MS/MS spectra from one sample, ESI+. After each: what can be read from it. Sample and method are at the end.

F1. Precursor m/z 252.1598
* 55.0542 ... 9 C4H7+ (loss of C10H15NO3)
* 57.0334 ... 6 C3H5O+ (loss of C11H17NO2)
* 67.0541 ... 13 C5H7+ (loss of C9H15NO3)
* 69.0698 ... 4
* 70.0650 ... 4 C4H8N+ (loss of C10H14O3)
* 71.0490 ... 5 C4H7O+ (loss of C10H15NO2)
* 79.0541 ... 10 C6H7+ (loss of C8H15NO3)
* 81.0334 ... 7 C5H5O+ (loss of C9H17NO2)
* 81.0698 ... 7 C6H9+ (loss of C8H13NO3)
* 83.0490 ... 3
* 91.0541 ... 4
* 93.0698 ... 14 C7H9+ (loss of C7H13NO3)
* 95.0491 ... 4 C6H7O+ (loss of C8H15NO2)
* 95.0854 ... 26 C7H11+ (loss of C7H11NO3)
* 97.0647 ... 15 C6H9O+ (loss of C8H13NO2)
* 98.0600 ... 100 C5H8NO+ (loss of C9H14O2)
* 99.0440 ... 21 C5H7O2+ (loss of C9H15NO)
* 107.0855 ... 10 C8H11+ (loss of C6H11NO3)
* 108.0808 ... 2
* 109.0648 ... 2
* 109.1012 ... 20 C8H13+ (loss of C6H9NO3)
* 110.0964 ... 6 C7H12N+ (loss of C7H10O3)
* 111.0804 ... 5 C7H11O+ (loss of C7H11NO2)
* 119.0856 ... 6 C9H11+ (loss of C5H11NO3)
* 136.0758 ... 2
* 137.0962 ... 6 C9H13O+ (loss of C5H9NO2)
* 138.0915 ... 3
* 150.0916 ... 7 C9H12NO+ (loss of C5H10O2)
* 154.0864 ... 5 C8H12NO2+ (loss of C6H10O)
* 154.1229 ... 3
* 174.1282 ... 4
* 208.1338 ... 10 C12H18NO2+ (loss of C2H4O)
* 234.1497 ... 3
* 252.1604 ... 28 C14H22NO3+ precursor
Identity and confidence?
The ion is C14H22NO3+. Possibly formed in the source. Retention 358 s.

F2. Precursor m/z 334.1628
* 67.0542 ... 4 C5H7+
* 70.0651 ... 3
* 71.0492 ... 3
* 79.0541 ... 3
* 81.0335 ... 2
* 81.0700 ... 6 C6H9+
* 91.0538 ... 4
* 93.0700 ... 10 C7H9+
* 95.0856 ... 19 C7H11+
* 97.0648 ... 5 C6H9O+
* 98.0601 ... 86 C5H8NO+
* 99.0441 ... 20 C5H7O2+
* 107.0855 ... 7 C8H11+
* 109.1013 ... 16 C8H13+
* 110.0962 ... 4
* 111.0808 ... 4 C7H11O+
* 113.0958 ... 2
* 119.0855 ... 5 C9H11+
* 136.1124 ... 2
* 137.0233 ... 3
* 137.0964 ... 7 C9H13O+ (loss of C7H12NNaO4)
* 138.0915 ... 3
* 150.0917 ... 7 C9H12NO+ (loss of C7H13NaO4)
* 154.0864 ... 7 C8H12NO2+ (loss of C8H13NaO3)
* 154.1226 ... 2
* 174.1279 ... 5 C12H16N+ (loss of C4H9NaO5)
* 204.0996 ... 13 C10H15NNaO2+ (loss of C6H10O3)
* 208.1335 ... 29 C12H18NO2+ (loss of C4H7NaO3)
* 234.1497 ... 8 C14H20NO2+ (loss of C2H5NaO3)
* 252.1596 ... 100 C14H22NO3+ (loss of C2H3NaO2)
* 274.1419 ... 58 C14H21NNaO3+ (loss of C2H4O2)
* 334.1625 ... 65 C16H25NNaO5+ precursor
What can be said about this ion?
Likely formula C16H25NO5 ([M+Na]+, ion C16H25NNaO5+). Retention 359 s.

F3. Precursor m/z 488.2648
* 70.0648 ... 9 C4H8N+
* 72.0803 ... 8 C4H10N+
* 81.0332 ... 7 C5H5O+
* 81.0697 ... 6 C6H9+
* 95.0485 ... 7 C6H7O+
* 98.0596 ... 54 C5H8NO+
* 99.0437 ... 25 C5H7O2+
* 107.0850 ... 13 C8H11+
* 109.0638 ... 6 C7H9O+
* 110.0960 ... 20 C7H12N+
* 111.0802 ... 7 C7H11O+
* 125.0954 ... 6 C8H13O+
* 128.1068 ... 11 C7H14NO+
* 131.0850 ... 18 C10H11+
* 135.0800 ... 20 C9H11O+
* 136.0751 ... 7 C8H10NO+
* 150.0910 ... 9 C9H12NO+
* 152.1064 ... 10 C9H14NO+
* 154.0857 ... 33 C8H12NO2+
* 159.0799 ... 24 C11H11O+
* 161.0957 ... 10 C11H13O+
* 170.1172 ... 12 C9H16NO2+
* 177.0907 ... 8 C11H13O2+
* 180.1382 ... 6 C11H18NO+
* 187.0747 ... 7 C12H11O2+
* 201.0903 ... 16 C13H13O2+
* 208.1331 ... 32 C12H18NO2+
* 250.1433 ... 16 C14H20NO3+
* 268.1542 ... 11 C14H22NO4+
* 292.1903 ... 7 C17H26NO3+ (loss of C10H12O4)
* 312.1951 ... 8 C20H26NO2+ (loss of C7H12O5)
* 330.2061 ... 14 C20H28NO3+ (loss of C7H10O4)
* 410.2323 ... 27 C25H32NO4+ (loss of C2H6O3)
* 428.2431 ... 100 C25H34NO5+ (loss of C2H4O2)
* 456.2454 ... 10
* 488.2678 ... 12 C27H38NO7+ precursor
Best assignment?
The ion is C27H38NO7+. Retention 359 s.

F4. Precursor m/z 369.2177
* 75.0441 ... 4 C3H7O2+
* 84.0808 ... 4 C5H10N+ tetrahydropyridinium (piperidine type)
* 110.0965 ... 25 C7H12N+
* 115.0391 ... 6 C5H7O3+ from *C(=COC)C(=O)OC
* 130.0651 ... 3 C9H8N+ indolylmethyl (quinolinium)
* 139.0755 ... 2 C8H11O2+
* 144.0809 ... 100 C10H10N+
* 158.0965 ... 6 C11H12N+
* 166.0864 ... 5 C9H12NO2+
* 168.1021 ... 8 C9H14NO2+
* 170.0966 ... 13 C12H12N+ (loss of C10H17NO3)
* 171.1019 ... 2
* 172.1121 ... 2 C12H14N+ (loss of C10H15NO3)
* 180.1022 ... 4 C10H14NO2+ (loss of C12H15NO)
* 194.1178 ... 4 C11H16NO2+ (loss of C11H13NO)
* 199.1236 ... 3 C13H15N2+ (loss of C9H14O3)
* 225.1388 ... 3 C15H17N2+ (loss of C7H12O3)
* 226.1442 ... 46 C12H20NO3+ (loss of C10H9N)
* 238.1442 ... 28 C13H20NO3+ (loss of C9H9N)
* 240.1021 ... 3 C15H14NO2+ (loss of C7H15NO)
* 253.1702 ... 3 C17H21N2+ from *C1CC2c3[nH]c4ccccc4c3CCN2CC1CC
* 298.1454 ... 2
* 337.1912 ... 3 C21H25N2O2+ (loss of CH4O)
* 369.2178 ... 47 C22H29N2O3+ precursor
Which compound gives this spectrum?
C22H28N2O3, seen as [M+H]+. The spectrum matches Hirsutine, CCC1CN2CCc3c([nH]c4ccccc34)C2CC1C(=COC)C(=O)OC (MSI level 2). Class: Corynanthean-type alkaloids. Retention 359 s.

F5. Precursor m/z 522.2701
* 81.0696 ... 9 C6H9+
* 93.0699 ... 8 C7H9+
* 95.0491 ... 12 C6H7O+
* 98.0599 ... 100 C5H8NO+
* 99.0439 ... 23 C5H7O2+
* 107.0857 ... 13 C8H11+
* 109.0649 ... 8 C7H9O+
* 110.0962 ... 19 C7H12N+
* 121.1011 ... 8 C9H13+
* 128.1068 ... 12 C7H14NO+
* 135.0803 ... 10 C9H11O+
* 136.0760 ... 9 C8H10NO+
* 145.1022 ... 8
* 152.1075 ... 9 C9H14NO+
* 154.0862 ... 33 C8H12NO2+
* 154.1220 ... 8 C9H16NO+
* 163.1117 ... 10 C11H15O+
* 175.0757 ... 21 C11H11O2+
* 178.1230 ... 8 C11H16NO+
* 193.0862 ... 12 C11H13O3+
* 208.1337 ... 48 C12H18NO2+
* 235.1574 ... 21 C14H21NO2+•
* 250.1441 ... 10 C14H20NO3+
* 252.1599 ... 53 C14H22NO3+
* 268.1556 ... 15
* 280.1921 ... 18
* 292.1916 ... 13 C17H26NO3+
* 294.1713 ... 13
* 296.1869 ... 10 C16H26NO4+
* 306.2075 ... 18 C18H28NO3+
* 338.1972 ... 20 C18H28NO5+ (loss of C9H12O4)
* 426.2305 ... 14
* 444.2386 ... 19 C25H34NO6+ (loss of C2H6O3)
* 462.2507 ... 97
* 504.2617 ... 11
* 522.2708 ... 19 C27H40NO9+ precursor
Best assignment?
The ion is C27H40NO9+. Class: Fatty Acyls. Retention 361 s.

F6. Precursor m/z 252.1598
* 55.0543 ... 8 C4H7+ (loss of C10H15NO3)
* 57.0335 ... 6 C3H5O+ (loss of C11H17NO2)
* 67.0542 ... 13 C5H7+ (loss of C9H15NO3)
* 69.0698 ... 4
* 70.0651 ... 4 C4H8N+ (loss of C10H14O3)
* 71.0491 ... 5 C4H7O+ (loss of C10H15NO2)
* 79.0542 ... 10 C6H7+ (loss of C8H15NO3)
* 81.0335 ... 6 C5H5O+ (loss of C9H17NO2)
* 81.0698 ... 8 C6H9+ (loss of C8H13NO3)
* 83.0492 ... 3
* 91.0542 ... 3
* 93.0699 ... 14 C7H9+ (loss of C7H13NO3)
* 95.0491 ... 5 C6H7O+ (loss of C8H15NO2)
* 95.0855 ... 26 C7H11+ (loss of C7H11NO3)
* 97.0648 ... 16 C6H9O+ (loss of C8H13NO2)
* 98.0600 ... 100 C5H8NO+ (loss of C9H14O2)
* 99.0440 ... 21 C5H7O2+ (loss of C9H15NO)
* 107.0855 ... 10 C8H11+ (loss of C6H11NO3)
* 108.0807 ... 2
* 109.0647 ... 3
* 109.1012 ... 19 C8H13+ (loss of C6H9NO3)
* 110.0964 ... 6 C7H12N+ (loss of C7H10O3)
* 111.0804 ... 6 C7H11O+ (loss of C7H11NO2)
* 119.0855 ... 6 C9H11+ (loss of C5H11NO3)
* 136.0757 ... 2
* 137.0961 ... 5 C9H13O+ (loss of C5H9NO2)
* 138.0913 ... 3
* 150.0913 ... 6 C9H12NO+ (loss of C5H10O2)
* 154.0862 ... 5 C8H12NO2+ (loss of C6H10O)
* 154.1226 ... 3
* 174.1278 ... 4
* 208.1333 ... 10 C12H18NO2+ (loss of C2H4O)
* 234.1491 ... 4
* 252.1593 ... 29 C14H22NO3+ precursor
Which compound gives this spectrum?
The ion is C14H22NO3+. Possibly formed in the source. Retention 362 s.

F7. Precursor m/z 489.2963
* 72.0804 ... 42 C4H10N+
* 81.0329 ... 9 C5H5O+
* 84.0804 ... 51 C5H10N+
* 89.1069 ... 14 C4H13N2+
* 93.0694 ... 7 C7H9+
* 98.0596 ... 48 C5H8NO+
* 99.0435 ... 14 C5H7O2+
* 110.0960 ... 25 C7H12N+
* 119.0854 ... 8 C9H11+
* 121.0643 ... 12 C8H9O+
* 123.0798 ... 8 C8H11O+
* 126.0907 ... 8 C7H12NO+
* 128.1065 ... 28 C7H14NO+
* 136.0752 ... 30 C8H10NO+
* 145.1008 ... 11 C11H13+
* 150.0909 ... 10 C9H12NO+
* 154.0859 ... 71 C8H12NO2+
* 157.1004 ... 7 C12H13+
* 159.0798 ... 10 C11H11O+
* 161.0953 ... 9 C11H13O+
* 171.1167 ... 12 C13H15+
* 173.0957 ... 10 C12H13O+
* 177.0906 ... 19 C11H13O2+
* 180.1380 ... 21 C11H18NO+
* 208.1328 ... 24 C12H18NO2+
* 209.1339 ... 7
* 220.0965 ... 12 C12H14NO3+
* 239.1426 ... 8 C17H19O+
* 268.1542 ... 26 C14H22NO4+
* 279.1740 ... 13 C20H23O+
* 297.1851 ... 14 C20H25O2+ (loss of C7H16N2O4)
* 353.2180 ... 8
* 382.2381 ... 15 C24H32NO3+ (loss of C3H9NO3)
* 394.2377 ... 21 C25H32NO3+ (loss of C2H9NO3)
* 412.2486 ... 100 C25H34NO4+ (loss of C2H7NO2)
* 429.2719 ... 15
Identity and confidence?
The ion is C27H41N2O6+. Retention 362 s.

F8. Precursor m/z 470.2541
* 69.0697 ... 18 C5H9+
* 81.0334 ... 11 C5H5O+
* 98.0599 ... 76 C5H8NO+
* 99.0439 ... 42 C5H7O2+
* 109.0284 ... 13 C6H5O2+
* 109.0647 ... 41 C7H9O+
* 110.0964 ... 48 C7H12N+
* 119.0857 ... 13 C9H11+
* 126.0912 ... 31 C7H12NO+
* 128.1070 ... 60 C7H14NO+
* 136.0759 ... 48 C8H10NO+
* 150.0918 ... 12 C9H12NO+
* 154.0864 ... 100 C8H12NO2+
* 159.0805 ... 36 C11H11O+
* 161.0964 ... 19 C11H13O+
* 175.0757 ... 30 C11H11O2+
* 175.1119 ... 10 C12H15O+
* 180.1392 ... 23 C11H18NO+
* 189.0910 ... 18 C12H13O2+
* 201.0911 ... 15 C13H13O2+
* 203.1072 ... 17 C13H15O2+
* 206.1178 ... 12 C12H16NO2+
* 208.1335 ... 33 C12H18NO2+
* 217.1221 ... 12 C14H17O2+
* 237.1294 ... 12
* 241.1224 ... 11 C16H17O2+
* 255.1383 ... 12 C17H19O2+
* 268.1550 ... 21 C14H22NO4+
* 277.1597 ... 18 C20H21O+ (loss of C7H15NO5)
* 295.1704 ... 22 C20H23O2+ (loss of C7H13NO4)
* 312.1961 ... 17 C20H26NO2+ (loss of C7H10O4)
* 313.1814 ... 12
* 330.2057 ... 11 C20H28NO3+ (loss of C7H8O3)
* 392.2235 ... 12 C25H30NO3+ (loss of C2H6O3)
* 410.2348 ... 91
* 470.2505 ... 12 C27H36NO6+ precursor
Annotation?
The ion is C27H36NO6+. Retention 364 s.

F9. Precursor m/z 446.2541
* 70.0650 ... 7 C4H8N+
* 81.0333 ... 6 C5H5O+
* 81.0697 ... 6 C6H9+
* 93.0696 ... 9 C7H9+
* 95.0492 ... 14 C6H7O+
* 98.0599 ... 80 C5H8NO+
* 99.0440 ... 25 C5H7O2+
* 105.0702 ... 8 C8H9+
* 107.0855 ... 19 C8H11+
* 109.0646 ... 6 C7H9O+
* 110.0964 ... 18 C7H12N+
* 119.0858 ... 7 C9H11+
* 125.0958 ... 7 C8H13O+
* 128.1071 ... 6 C7H14NO+
* 131.0857 ... 8 C10H11+
* 135.0803 ... 20 C9H11O+
* 136.0756 ... 14 C8H10NO+
* 145.1013 ... 6 C11H13+
* 147.0801 ... 6 C10H11O+
* 149.0964 ... 8 C10H13O+
* 150.0916 ... 13 C9H12NO+
* 152.1071 ... 7 C9H14NO+
* 154.0861 ... 26 C8H12NO2+
* 159.0804 ... 9 C11H11O+
* 161.0958 ... 18 C11H13O+
* 165.0905 ... 8 C10H13O2+
* 176.0712 ... 8 C10H10NO2+
* 177.0909 ... 10 C11H13O2+
* 180.1387 ... 6 C11H18NO+
* 190.1225 ... 15 C12H16NO+
* 206.1184 ... 6 C12H16NO2+
* 208.1336 ... 66 C12H18NO2+
* 250.1431 ... 10 C14H20NO3+ (loss of C11H16O3)
* 251.1517 ... 19 C14H21NO3+•
* 428.2441 ... 11 C25H34NO5+ (loss of H2O)
* 446.2551 ... 100 C25H36NO6+ precursor
Annotation?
The ion is C25H36NO6+. Retention 364 s.

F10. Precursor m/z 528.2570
* 98.0596 ... 7 C5H8NO+
* 99.0435 ... 6 C5H7O2+
* 136.0753 ... 3
* 150.0906 ... 4
* 154.0856 ... 10 C8H12NO2+
* 208.1329 ... 16 C12H18NO2+
* 398.1934 ... 12 C21H29NNaO5+ (loss of C6H10O3)
* 410.2316 ... 2
* 428.2427 ... 12 C25H34NO5+ (loss of C2H5NaO3)
* 450.2240 ... 8 C25H33NNaO5+ (loss of C2H6O3)
* 468.2346 ... 100 C25H35NNaO6+ (loss of C2H4O2)
* 528.2552 ... 80 C27H39NNaO8+ precursor
What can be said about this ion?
Likely formula C27H39NO8 ([M+Na]+, ion C27H39NNaO8+). Class: Fatty Acyls. Retention 366 s.
Ranked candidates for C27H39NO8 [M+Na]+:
  CC(=O)OC(C)C=CC(=O)NC1CC(C)C(CC=C(C)C=CC2OC(C)(O)CC3(CO3)C2=O)OC1C (in silico), p=14%
  CC(=O)OC(C)C=CC(=O)NC1CC(C)C(CC=C(C)C=CC2OC(CC=O)CC3(CO3)O2)OC1C, p=5%
  CC(=O)OC(C)C=CC(=O)NC1CC(C)C(CC=C(C)C=CC2OC(C)=C(O)C3(CO3)C2O)OC1C (in silico), p=3%
  none of these, p=78%

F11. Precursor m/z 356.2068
* 70.0649 ... 6 C4H8N+
* 71.0489 ... 4
* 79.0539 ... 4
* 81.0332 ... 4 C5H5O+
* 81.0695 ... 7 C6H9+
* 83.0488 ... 13 C5H7O+
* 91.0540 ... 4
* 93.0696 ... 9 C7H9+
* 95.0851 ... 8 C7H11+
* 98.0597 ... 100 C5H8NO+
* 99.0437 ... 22 C5H7O2+
* 105.0695 ... 17 C8H9+
* 107.0852 ... 22 C8H11+
* 109.0644 ... 12 C7H9O+
* 109.1009 ... 9 C8H13+
* 110.0960 ... 9 C7H12N+
* 111.0802 ... 5 C7H11O+
* 114.0545 ... 5 C5H8NO2+
* 119.0852 ... 5 C9H11+
* 121.1009 ... 16 C9H13+
* 123.0801 ... 53 C8H11O+
* 125.0957 ... 9 C8H13O+
* 127.0749 ... 17 C7H11O2+
* 135.1165 ... 6 C10H15+
* 145.1009 ... 19 C11H13+
* 154.0860 ... 15 C8H12NO2+
* 163.1115 ... 14 C11H15O+ (loss of C7H15NO5)
* 180.1383 ... 5 C11H18NO+ (loss of C7H12O5)
* 181.1219 ... 4 C11H17O2+ (loss of C7H13NO4)
* 184.1120 ... 9 C13H14N+ (loss of C5H16O6)
* 198.1277 ... 4
* 198.1488 ... 12 C11H20NO2+ (loss of C7H10O4)
* 213.1387 ... 9
* 278.1751 ... 9 C16H24NO3+ (loss of C2H6O3)
* 296.1860 ... 89 C16H26NO4+ (loss of C2H4O2)
* 338.1968 ... 12 C18H28NO5+ (loss of H2O)
Annotation?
The ion is C18H30NO6+. Retention 367 s.

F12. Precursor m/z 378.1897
* 81.0700 ... 10 C6H9+
* 81.1167 ... 5
* 83.0491 ... 5 C5H7O+
* 91.0541 ... 29 C7H7+
* 94.0676 ... 5
* 95.0490 ... 7 C6H7O+
* 98.0599 ... 92 C5H8NO+
* 105.0699 ... 12 C8H9+
* 107.0855 ... 15 C8H11+
* 109.0650 ... 7 C7H9O+
* 117.0700 ... 6 C9H9+
* 121.1010 ... 14 C9H13+
* 123.0437 ... 7 C7H7O2+
* 123.0804 ... 33 C8H11O+
* 125.0953 ... 6 C8H13O+
* 127.0752 ... 9 C7H11O2+
* 137.0971 ... 5
* 145.1013 ... 19 C11H13+
* 154.0862 ... 14 C8H12NO2+
* 159.1181 ... 7
* 163.1120 ... 7 C11H15O+
* 208.1336 ... 8 C12H18NO2+ (loss of C6H11NaO4)
* 248.1266 ... 45 C12H19NNaO3+ (loss of C6H10O3)
* 296.1870 ... 67
* 318.1687 ... 100
* 318.2082 ... 21
* 378.1902 ... 96 C18H29NNaO6+ precursor
Best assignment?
The ion is C18H29NNaO6+. This ion alone may not settle the call. Retention 367 s.

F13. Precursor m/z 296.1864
* 57.0336 ... 7 C3H5O+
* 67.0541 ... 3
* 70.0650 ... 6 C4H8N+
* 71.0493 ... 6 C4H7O+
* 79.0541 ... 6 C6H7+
* 81.0697 ... 10 C6H9+
* 83.0490 ... 8 C5H7O+
* 93.0697 ... 6 C7H9+
* 95.0855 ... 10 C7H11+
* 97.0647 ... 3
* 98.0600 ... 100 C5H8NO+ (loss of C11H18O3)
* 99.0440 ... 17 C5H7O2+ (loss of C11H19NO2)
* 105.0698 ... 19 C8H9+ (loss of C8H17NO4)
* 107.0854 ... 19 C8H11+ (loss of C8H15NO4)
* 109.0646 ... 9 C7H9O+ (loss of C9H17NO3)
* 109.1010 ... 7 C8H13+ (loss of C8H13NO4)
* 111.0806 ... 6 C7H11O+ (loss of C9H15NO3)
* 119.0853 ... 5 C9H11+ (loss of C7H15NO4)
* 121.1013 ... 11 C9H13+ (loss of C7H13NO4)
* 123.0805 ... 50 C8H11O+ (loss of C8H15NO3)
* 124.1117 ... 3
* 125.0962 ... 16 C8H13O+ (loss of C8H13NO3)
* 127.0749 ... 7 C7H11O2+ (loss of C9H15NO2)
* 137.0956 ... 3
* 139.1119 ... 5 C9H15O+ (loss of C7H11NO3)
* 145.1011 ... 15 C11H13+ (loss of C5H13NO4)
* 150.0912 ... 6 C9H12NO+ (loss of C7H14O3)
* 154.0869 ... 7 C8H12NO2+ (loss of C8H14O2)
* 163.1122 ... 6 C11H15O+ (loss of C5H11NO3)
* 263.2377 ... 3
* 296.1871 ... 30 C16H26NO4+ precursor
What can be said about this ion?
Tentative composition C16H26NO4+. Retention 368 s.

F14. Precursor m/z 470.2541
* 69.0698 ... 12 C5H9+
* 81.0335 ... 13 C5H5O+
* 98.0600 ... 50 C5H8NO+
* 99.0441 ... 18 C5H7O2+
* 110.0964 ... 46 C7H12N+
* 119.0856 ... 8 C9H11+
* 122.0963 ... 9 C8H12N+
* 126.0913 ... 16 C7H12NO+
* 128.1070 ... 73 C7H14NO+
* 131.0857 ... 6 C10H11+
* 136.0758 ... 52 C8H10NO+
* 143.0857 ... 6 C11H11+
* 145.1013 ... 9 C11H13+
* 150.0915 ... 8 C9H12NO+
* 154.0863 ... 100 C8H12NO2+
* 159.0806 ... 29 C11H11O+
* 161.0962 ... 8 C11H13O+
* 171.0806 ... 7 C12H11O+
* 171.1171 ... 7 C13H15+
* 173.0962 ... 8 C12H13O+
* 175.0755 ... 37 C11H11O2+
* 180.1385 ... 20 C11H18NO+
* 185.0962 ... 8 C13H13O+
* 201.0912 ... 9 C13H13O2+
* 208.1332 ... 16 C12H18NO2+
* 209.1327 ... 11 C16H17+
* 237.1278 ... 19 C17H17O+
* 251.1431 ... 6 C18H19O+
* 265.1227 ... 7 C18H17O2+
* 268.1550 ... 11 C14H22NO4+
* 277.1591 ... 12 C20H21O+ (loss of C7H15NO5)
* 295.1698 ... 11 C20H23O2+ (loss of C7H13NO4)
* 312.1964 ... 12 C20H26NO2+ (loss of C7H10O4)
* 392.2229 ... 7 C25H30NO3+ (loss of C2H6O3)
* 410.2331 ... 64 C25H32NO4+ (loss of C2H4O2)
* 470.2542 ... 7 C27H36NO6+ precursor
Annotation?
The ion is C27H36NO6+. Retention 368 s.

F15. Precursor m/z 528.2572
* 98.0597 ... 6 C5H8NO+
* 99.0435 ... 6 C5H7O2+
* 150.0908 ... 3
* 154.0858 ... 9 C8H12NO2+
* 208.1328 ... 16 C12H18NO2+
* 398.1942 ... 14
* 410.2307 ... 3
* 428.2434 ... 10 C25H34NO5+ (loss of C2H5NaO3)
* 450.2262 ... 10
* 468.2352 ... 100 C25H35NNaO6+ (loss of C2H4O2)
* 528.2560 ... 85 C27H39NNaO8+ precursor
Best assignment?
Likely formula C27H39NO8 ([M+Na]+, ion C27H39NNaO8+). Class: Fatty Acyls. Retention 370 s.
Ranked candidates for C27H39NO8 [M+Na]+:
  CC(=O)OC(C)C=CC(=O)NC1CC(C)C(CC=C(C)C=CC2OC(C)(O)CC3(CO3)C2=O)OC1C (in silico), p=14%
  CC(=O)OC(C)C=CC(=O)NC1CC(C)C(CC=C(C)C=CC2OC(CC=O)CC3(CO3)O2)OC1C, p=5%
  CC(=O)OC(C)C=CC(=O)NC1CC(C)C(CC=C(C)C=CC2OC(C)=C(O)C3(CO3)C2O)OC1C (in silico), p=3%
  none of these, p=78%

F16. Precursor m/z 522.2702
* 70.0650 ... 9 C4H8N+
* 93.0695 ... 7 C7H9+
* 95.0857 ... 13 C7H11+
* 98.0600 ... 70 C5H8NO+
* 99.0440 ... 26 C5H7O2+
* 107.0856 ... 10 C8H11+
* 109.0650 ... 7 C7H9O+
* 110.0962 ... 15 C7H12N+
* 123.0806 ... 7 C8H11O+
* 128.1069 ... 7 C7H14NO+
* 133.0650 ... 8 C9H9O+
* 135.0437 ... 7 C8H7O2+
* 147.0807 ... 8 C10H11O+
* 150.0913 ... 9 C9H12NO+
* 152.1070 ... 7 C9H14NO+
* 154.0864 ... 22 C8H12NO2+
* 163.1128 ... 7
* 170.1175 ... 8 C9H16NO2+
* 175.0755 ... 16 C11H11O2+
* 190.1224 ... 8 C12H16NO+
* 198.1492 ... 9 C11H20NO2+
* 208.1340 ... 33 C12H18NO2+
* 234.1489 ... 12 C14H20NO2+
* 250.1451 ... 17
* 252.1602 ... 100 C14H22NO3+
* 268.1557 ... 14
* 278.1758 ... 18 C16H24NO3+
* 280.1930 ... 15
* 296.1872 ... 15
* 312.1824 ... 8
* 338.1976 ... 34 C18H28NO5+ (loss of C9H12O4)
* 426.2295 ... 12
* 444.2410 ... 34
* 462.2511 ... 27
* 504.2568 ... 9 C27H38NO8+ (loss of H2O)
* 522.2686 ... 11 C27H40NO9+ precursor
What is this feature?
The ion is C27H40NO9+. Class: Fatty Acyls. Retention 370 s.

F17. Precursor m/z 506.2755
* 69.0699 ... 6 C5H9+
* 81.0335 ... 6 C5H5O+
* 81.0698 ... 5 C6H9+
* 93.0699 ... 5 C7H9+
* 95.0492 ... 11 C6H7O+
* 98.0600 ... 52 C5H8NO+
* 99.0441 ... 14 C5H7O2+
* 105.0698 ... 4 C8H9+
* 107.0854 ... 7 C8H11+
* 110.0965 ... 31 C7H12N+
* 111.0441 ... 5 C6H7O2+
* 119.0856 ... 7 C9H11+
* 126.0913 ... 5 C7H12NO+
* 128.1070 ... 49 C7H14NO+
* 131.0856 ... 5 C10H11+
* 133.1014 ... 5 C10H13+
* 135.0802 ... 7 C9H11O+
* 136.0758 ... 5 C8H10NO+
* 145.1013 ... 7 C11H13+
* 150.0915 ... 5 C9H12NO+
* 154.0863 ... 51 C8H12NO2+
* 159.1170 ... 6 C12H15+
* 161.0960 ... 6 C11H13O+
* 173.0965 ... 4 C12H13O+
* 177.0917 ... 4 C11H13O2+
* 180.1386 ... 19 C11H18NO+
* 208.1335 ... 21 C12H18NO2+
* 268.1550 ... 13 C14H22NO4+
* 304.1917 ... 17 C18H26NO3+
* 305.1753 ... 9 C18H25O4+
* 318.2067 ... 6 C19H28NO3+ (loss of C8H12O5)
* 364.2133 ... 4 C20H30NO5+ (loss of C7H10O3)
* 410.2342 ... 8 C25H32NO4+ (loss of C2H8O4)
* 428.2438 ... 21 C25H34NO5+ (loss of C2H6O3)
* 446.2539 ... 100 C25H36NO6+ (loss of C2H4O2)
* 506.2759 ... 7 C27H40NO8+ precursor
What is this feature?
Likely formula C27H39NO8 ([M+H]+, ion C27H40NO8+). Retention 374 s.

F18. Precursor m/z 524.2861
* 81.0697 ... 6 C6H9+
* 93.0698 ... 8 C7H9+
* 95.0490 ... 9 C6H7O+
* 95.0854 ... 9 C7H11+
* 98.0599 ... 100 C5H8NO+
* 99.0439 ... 14 C5H7O2+
* 105.0698 ... 6 C8H9+
* 107.0854 ... 10 C8H11+
* 110.0963 ... 20 C7H12N+
* 111.0441 ... 6 C6H7O2+
* 119.0855 ... 7 C9H11+
* 123.0804 ... 7 C8H11O+
* 128.1069 ... 27 C7H14NO+
* 131.0854 ... 7 C10H11+
* 133.1011 ... 7 C10H13+
* 136.0756 ... 7 C8H10NO+
* 145.1012 ... 8 C11H13+
* 150.0914 ... 11 C9H12NO+
* 154.0862 ... 54 C8H12NO2+
* 157.1007 ... 6 C12H13+
* 159.1167 ... 10 C12H15+
* 171.1172 ... 6 C13H15+
* 173.1326 ... 6 C13H17+
* 180.1384 ... 12 C11H18NO+
* 208.1333 ... 28 C12H18NO2+
* 268.1547 ... 26 C14H22NO4+
* 292.1906 ... 9 C17H26NO3+
* 295.1693 ... 6
* 318.2063 ... 6 C19H28NO3+
* 332.2222 ... 27 C20H30NO3+ (loss of C7H12O6)
* 390.2284 ... 16 C22H32NO5+ (loss of C5H10O4)
* 410.2331 ... 13 C25H32NO4+ (loss of C2H10O5)
* 428.2435 ... 24 C25H34NO5+ (loss of C2H8O4)
* 446.2538 ... 55 C25H36NO6+ (loss of C2H6O3)
* 464.2641 ... 86 C25H38NO7+ (loss of C2H4O2)
* 524.2839 ... 7 C27H42NO9+ precursor
What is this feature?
Likely formula C27H41NO9 ([M+H]+, ion C27H42NO9+). Retention 374 s.
Ranked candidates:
  CC(=O)OC(C)C=CC(=O)NC1CC(C)C(CC=C(C)C=CC2OC(C)(O)C(O)C3(CO3)C2O)OC1C as [M+H]+, p=18%
  CC(=O)OC(C)C=CC(=O)NC1CC(C)C(CC=C(C)C=CC2OC(C)(O)C(O)C(O)(CO)C2O)OC1C as [M+H-H2O]+, p=9%
  none of these, p=73%

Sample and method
Source: Burkholderia
Instrument: Orbitrap ID-X
This injection: method: Orbitrap ID-X LC-MS/MS; extract: butanol; medium: M9
Title: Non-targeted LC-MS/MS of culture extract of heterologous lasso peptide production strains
